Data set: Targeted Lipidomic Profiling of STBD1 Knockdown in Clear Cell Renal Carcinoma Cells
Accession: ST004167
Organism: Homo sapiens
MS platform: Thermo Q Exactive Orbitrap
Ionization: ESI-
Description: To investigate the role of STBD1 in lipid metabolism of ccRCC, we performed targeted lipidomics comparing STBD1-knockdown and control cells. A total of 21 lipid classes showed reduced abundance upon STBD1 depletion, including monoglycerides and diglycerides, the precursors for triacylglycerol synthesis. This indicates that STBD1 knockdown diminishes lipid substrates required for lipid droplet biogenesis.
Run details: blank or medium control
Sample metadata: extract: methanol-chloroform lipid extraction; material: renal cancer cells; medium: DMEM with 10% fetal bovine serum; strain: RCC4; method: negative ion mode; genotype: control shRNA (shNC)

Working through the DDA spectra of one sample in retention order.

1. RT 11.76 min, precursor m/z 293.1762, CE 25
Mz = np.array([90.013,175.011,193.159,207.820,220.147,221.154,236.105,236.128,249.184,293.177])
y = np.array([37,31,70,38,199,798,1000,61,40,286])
The ion is C17H25O4-. Estimated probability 1.00.
Peaks:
- 193.159: C13H21O- (loss of C4H4O3)
- 220.147: C14H20O2-•
- 221.154: C14H21O2- (loss of C3H4O2)
- 236.105: C13H16O4-•
- 293.177: precursor

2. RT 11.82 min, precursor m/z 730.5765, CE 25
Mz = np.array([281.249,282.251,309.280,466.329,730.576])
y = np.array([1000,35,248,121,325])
The ion is C41H81NO7P-. Estimated probability 1.00.
Peaks:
- 281.249: C18H33O2-
- 309.280: C20H37O2-
- 730.576: precursor

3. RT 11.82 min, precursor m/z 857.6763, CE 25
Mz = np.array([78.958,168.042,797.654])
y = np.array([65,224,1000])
SM 42:2;O2, C47H93N2O6P, [M+HCOO]-; sphingomyelin by its class-specific fragments.
Peaks:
- 168.042: C4H11NO4P-
- 797.654: C46H90N2O6P- (loss of C2H4O2)

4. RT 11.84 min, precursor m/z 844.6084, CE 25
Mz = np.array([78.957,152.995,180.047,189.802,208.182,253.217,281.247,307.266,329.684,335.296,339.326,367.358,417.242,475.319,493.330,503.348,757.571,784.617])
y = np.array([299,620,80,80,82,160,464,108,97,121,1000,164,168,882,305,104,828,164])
phosphatidylserine; PS 40:1; C46H88NO10P; [M-H]-.
Peaks:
- 152.995: C3H6O5P-
- 253.217: C16H29O2-
- 335.296: C22H39O2-
- 339.326: C22H43O2-
- 367.358: C24H47O2-
- 417.242: C21H38O6P-
- 475.319: C25H48O6P-
- 493.330: C25H50O7P-

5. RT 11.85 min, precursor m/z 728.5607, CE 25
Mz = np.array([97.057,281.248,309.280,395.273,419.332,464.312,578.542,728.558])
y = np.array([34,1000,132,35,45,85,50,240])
Likely formula C41H80NO7P ([M-H]-, ion C41H79NO7P-). Class: Glycerophospholipids. Estimated probability 0.98.
Peaks:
- 281.248: C18H33O2-
- 309.280: C20H37O2-
- 728.558: precursor

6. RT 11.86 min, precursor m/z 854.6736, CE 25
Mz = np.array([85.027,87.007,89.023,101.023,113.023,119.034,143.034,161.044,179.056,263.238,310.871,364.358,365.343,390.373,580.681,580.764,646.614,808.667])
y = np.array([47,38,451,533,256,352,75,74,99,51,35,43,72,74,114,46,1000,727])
The ion is C49H92NO10-. Estimated probability 1.00.
Peaks:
- 179.056: C6H11O6-
- 263.238: C18H31O-
- 364.358: C24H46NO-
- 365.343: C24H45O2-
- 390.373: C26H48NO-
- 646.614: C42H80NO3-
- 808.667: C48H90NO8- (loss of CH2O2)

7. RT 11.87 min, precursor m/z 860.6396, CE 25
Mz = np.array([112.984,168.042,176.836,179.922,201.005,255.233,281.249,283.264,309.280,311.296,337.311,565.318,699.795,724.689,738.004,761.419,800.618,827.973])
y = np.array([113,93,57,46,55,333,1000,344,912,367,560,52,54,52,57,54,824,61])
Level 3: PC 38:1 | C46H90NO8P | [M+HCOO]-. Only the total of carbons and double bonds is known.
Peaks:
- 168.042: C4H11NO4P-
- 201.005: C7H5O7-
- 255.233: C16H31O2-
- 281.249: C18H33O2-
- 283.264: C18H35O2-
- 309.280: C20H37O2-
- 311.296: C20H39O2-
- 337.311: C22H41O2-
- 800.618: C45H87NO8P- (loss of C2H4O2)

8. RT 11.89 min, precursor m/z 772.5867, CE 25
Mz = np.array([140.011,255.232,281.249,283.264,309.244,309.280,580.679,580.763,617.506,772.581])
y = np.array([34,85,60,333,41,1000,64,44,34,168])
phosphatidylethanolamine; PE 18:0_20:1; C43H84NO8P; [M-H]-.
Peaks:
- 255.232: C16H31O2-
- 281.249: C18H33O2-
- 283.264: C18H35O2-
- 309.244: C19H33O3-
- 309.280: C20H37O2-
- 772.581: precursor

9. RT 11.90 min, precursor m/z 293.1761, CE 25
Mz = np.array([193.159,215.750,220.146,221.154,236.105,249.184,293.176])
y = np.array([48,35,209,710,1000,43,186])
The ion is C17H25O4-. Estimated probability 1.00.
Peaks:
- 193.159: C13H21O- (loss of C4H4O3)
- 220.146: C14H20O2-•
- 221.154: C14H21O2- (loss of C3H4O2)
- 236.105: C13H16O4-•
- 293.176: precursor

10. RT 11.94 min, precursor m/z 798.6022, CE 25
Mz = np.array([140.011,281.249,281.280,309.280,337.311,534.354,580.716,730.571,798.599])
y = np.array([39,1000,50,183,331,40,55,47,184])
Lipid: PE 40:2 (C45H86NO8P, [M-H]-). Sum composition; the individual chains are not resolved.
Peaks:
- 281.249: C18H33O2-
- 309.280: C20H37O2-
- 337.311: C22H41O2-
- 798.599: precursor

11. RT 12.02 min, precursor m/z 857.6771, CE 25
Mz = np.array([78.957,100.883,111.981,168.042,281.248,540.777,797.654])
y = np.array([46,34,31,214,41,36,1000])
Level 3: SM 42:2;O2 | C47H93N2O6P | [M+HCOO]-.
Peaks:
- 168.042: C4H11NO4P-
- 281.248: C18H33O2-
- 797.654: C46H90N2O6P- (loss of C2H4O2)

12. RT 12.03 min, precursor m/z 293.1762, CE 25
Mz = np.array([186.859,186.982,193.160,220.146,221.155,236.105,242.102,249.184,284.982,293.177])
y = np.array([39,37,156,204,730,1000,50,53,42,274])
Likely formula C17H26O4 ([M-H]-, ion C17H25O4-). Estimated probability 0.97.
Ranked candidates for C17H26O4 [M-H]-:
- CC(C)(C)C1=CC(O)(CCC(=O)O)C=C(C(C)(C)C)C1=O: 0.36
- CCOC(=O)C1=CC(O)(C(C)(C)C)C(=O)C(C(C)(C)C)=C1: 0.04
- (3,5-ditert-butyl-4-hydroxyphenyl) 3-hydroxypropanoate, CC(C)(C)c1cc(OC(=O)CCO)cc(C(C)(C)C)c1O: 0.04
- something else: 0.56
Peaks:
- 193.160: C13H21O- (loss of C4H4O3)
- 221.155: C14H21O2- (loss of C3H4O2)
- 236.105: C13H16O4-•
- 293.177: precursor

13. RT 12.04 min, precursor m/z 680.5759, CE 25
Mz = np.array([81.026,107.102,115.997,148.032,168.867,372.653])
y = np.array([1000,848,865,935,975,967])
Unknown.

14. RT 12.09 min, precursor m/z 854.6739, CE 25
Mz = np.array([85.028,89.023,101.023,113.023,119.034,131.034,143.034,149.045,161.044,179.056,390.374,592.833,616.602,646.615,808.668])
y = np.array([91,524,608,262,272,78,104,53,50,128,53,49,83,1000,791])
The ion is C49H92NO10-. Estimated probability 1.00.
Peaks:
- 143.034: C6H7O4-
- 149.045: C5H9O5-
- 179.056: C6H11O6-
- 390.374: C26H48NO-
- 616.602: C41H78NO2-
- 646.615: C42H80NO3-
- 808.668: C48H90NO8- (loss of CH2O2)

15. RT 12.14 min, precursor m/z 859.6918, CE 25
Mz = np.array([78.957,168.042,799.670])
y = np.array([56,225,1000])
Fragments are those of a sphingomyelin. Mass fits SM 42:1;O2, C47H95N2O6P, as [M+HCOO]-. Only the total of carbons and double bonds is known.
Peaks:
- 168.042: C4H11NO4P-
- 799.670: C46H92N2O6P- (loss of C2H4O2)

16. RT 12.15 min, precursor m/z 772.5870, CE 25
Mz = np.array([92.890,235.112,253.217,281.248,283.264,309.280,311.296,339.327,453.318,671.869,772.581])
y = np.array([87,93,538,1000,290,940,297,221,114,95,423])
The ion is C43H83NO8P-. Estimated probability 0.99.
Peaks:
- 235.112: C17H15O-
- 253.217: C16H29O2-
- 281.248: C18H33O2-
- 283.264: C18H35O2-
- 309.280: C20H37O2-
- 311.296: C20H39O2-
- 339.327: C22H43O2-
- 772.581: precursor

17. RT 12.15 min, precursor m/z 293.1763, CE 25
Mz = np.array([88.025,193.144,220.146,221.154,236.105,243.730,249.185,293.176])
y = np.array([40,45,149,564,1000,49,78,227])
Likely formula C17H26O4 ([M-H]-, ion C17H25O4-). Estimated probability 0.98.
Ranked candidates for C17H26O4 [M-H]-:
- CC(C)(C)C1=CC(O)(CCC(=O)O)C=C(C(C)(C)C)C1=O: 0.36
- CCOC(=O)C1=CC(O)(C(C)(C)C)C(=O)C(C(C)(C)C)=C1: 0.04
- (3,5-ditert-butyl-4-hydroxyphenyl) 3-hydroxypropanoate, CC(C)(C)c1cc(OC(=O)CCO)cc(C(C)(C)C)c1O: 0.04
- something else: 0.56
Peaks:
- 193.144: C9H21O4- (loss of C8H4)
- 220.146: C14H20O2-•
- 221.154: C14H21O2- (loss of C3H4O2)
- 236.105: C13H16O4-•
- 249.185: C16H25O2- (loss of CO2)
- 293.176: precursor

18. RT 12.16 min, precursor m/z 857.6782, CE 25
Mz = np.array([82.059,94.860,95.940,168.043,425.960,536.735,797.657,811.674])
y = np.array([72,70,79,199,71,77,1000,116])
Fragments are those of a sphingomyelin. Mass fits SM 42:2;O2, C47H93N2O6P, as [M+HCOO]-. Sum composition; the individual chains are not resolved.
Peaks:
- 168.043: C4H11NO4P-

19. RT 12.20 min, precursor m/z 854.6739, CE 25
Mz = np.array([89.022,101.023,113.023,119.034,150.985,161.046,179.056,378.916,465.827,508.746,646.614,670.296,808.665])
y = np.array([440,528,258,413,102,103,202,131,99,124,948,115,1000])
The ion is C49H92NO10-. Estimated probability 1.00.
Peaks:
- 161.046: C6H9O5-
- 179.056: C6H11O6-
- 646.614: C42H80NO3-
- 808.665: C48H90NO8- (loss of CH2O2)

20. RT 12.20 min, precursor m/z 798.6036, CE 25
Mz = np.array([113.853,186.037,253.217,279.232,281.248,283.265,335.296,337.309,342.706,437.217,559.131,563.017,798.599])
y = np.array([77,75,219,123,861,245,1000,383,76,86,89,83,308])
Likely formula C45H86NO8P ([M-H]-, ion C45H85NO8P-). Estimated probability 0.95.
Peaks:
- 253.217: C16H29O2-
- 279.232: C18H31O2-
- 281.248: C18H33O2-
- 283.265: C18H35O2-
- 335.296: C22H39O2-
- 798.599: precursor

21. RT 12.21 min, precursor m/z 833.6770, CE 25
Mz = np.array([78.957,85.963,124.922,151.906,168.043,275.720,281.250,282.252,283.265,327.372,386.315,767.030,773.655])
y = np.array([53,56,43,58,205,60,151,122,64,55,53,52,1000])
Level 3: SM 40:0;O2 | C45H93N2O6P | [M+HCOO]-.
Peaks:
- 168.043: C4H11NO4P-
- 773.655: C44H90N2O6P- (loss of C2H4O2)

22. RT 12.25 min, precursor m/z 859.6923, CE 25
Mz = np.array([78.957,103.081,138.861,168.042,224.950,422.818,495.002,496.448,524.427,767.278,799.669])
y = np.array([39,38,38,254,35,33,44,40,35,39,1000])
SM 42:1;O2, C47H95N2O6P, [M+HCOO]-; sphingomyelin by its class-specific fragments. Only the total of carbons and double bonds is known.
Peaks:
- 168.042: C4H11NO4P-
- 799.669: C46H92N2O6P- (loss of C2H4O2)

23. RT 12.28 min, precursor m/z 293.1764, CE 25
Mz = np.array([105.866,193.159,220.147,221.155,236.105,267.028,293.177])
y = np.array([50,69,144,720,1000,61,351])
Likely formula C17H26O4 ([M-H]-, ion C17H25O4-). Estimated probability 0.98.
Ranked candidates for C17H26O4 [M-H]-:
- CC(C)(C)C1=CC(O)(CCC(=O)O)C=C(C(C)(C)C)C1=O: 0.37
- CCOC(=O)C1=CC(O)(C(C)(C)C)C(=O)C(C(C)(C)C)=C1: 0.04
- (3,5-ditert-butyl-4-hydroxyphenyl) 3-hydroxypropanoate, CC(C)(C)c1cc(OC(=O)CCO)cc(C(C)(C)C)c1O: 0.04
- something else: 0.55
Peaks:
- 193.159: C13H21O- (loss of C4H4O3)
- 220.147: C14H20O2-•
- 221.155: C14H21O2- (loss of C3H4O2)
- 236.105: C13H16O4-•
- 293.177: precursor

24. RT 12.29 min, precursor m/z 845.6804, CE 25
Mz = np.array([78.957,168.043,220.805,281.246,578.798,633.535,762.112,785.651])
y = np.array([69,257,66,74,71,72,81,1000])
No annotation.

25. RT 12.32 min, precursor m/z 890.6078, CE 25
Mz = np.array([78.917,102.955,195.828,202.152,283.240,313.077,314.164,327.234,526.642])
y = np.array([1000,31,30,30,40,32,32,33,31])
Unassigned.

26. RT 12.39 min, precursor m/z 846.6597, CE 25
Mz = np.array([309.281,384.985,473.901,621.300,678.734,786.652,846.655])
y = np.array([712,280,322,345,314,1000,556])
Not annotated.

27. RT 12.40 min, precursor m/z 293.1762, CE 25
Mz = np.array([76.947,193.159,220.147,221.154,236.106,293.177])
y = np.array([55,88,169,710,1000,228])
The ion is C17H25O4-. Estimated probability 1.00.
Peaks:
- 193.159: C13H21O- (loss of C4H4O3)
- 220.147: C14H20O2-•
- 221.154: C14H21O2- (loss of C3H4O2)
- 236.106: C13H16O4-•
- 293.177: precursor

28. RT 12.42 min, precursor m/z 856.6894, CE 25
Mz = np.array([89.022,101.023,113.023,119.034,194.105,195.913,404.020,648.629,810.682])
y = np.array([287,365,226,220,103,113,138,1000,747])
The ion is C49H94NO10-. Estimated probability 0.99.
Peaks:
- 648.629: C42H82NO3-
- 810.682: C48H92NO8- (loss of CH2O2)

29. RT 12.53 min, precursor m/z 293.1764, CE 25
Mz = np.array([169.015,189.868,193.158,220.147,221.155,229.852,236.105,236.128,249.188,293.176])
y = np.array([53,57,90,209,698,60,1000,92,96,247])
Likely formula C17H26O4 ([M-H]-, ion C17H25O4-). Estimated probability 0.97.
Ranked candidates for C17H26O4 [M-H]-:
- CC(C)(C)C1=CC(O)(CCC(=O)O)C=C(C(C)(C)C)C1=O: 0.36
- CCOC(=O)C1=CC(O)(C(C)(C)C)C(=O)C(C(C)(C)C)=C1: 0.04
- (3,5-ditert-butyl-4-hydroxyphenyl) 3-hydroxypropanoate, CC(C)(C)c1cc(OC(=O)CCO)cc(C(C)(C)C)c1O: 0.04
- something else: 0.56
Peaks:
- 220.147: C14H20O2-•
- 221.155: C14H21O2- (loss of C3H4O2)
- 236.105: C13H16O4-•
- 293.176: precursor
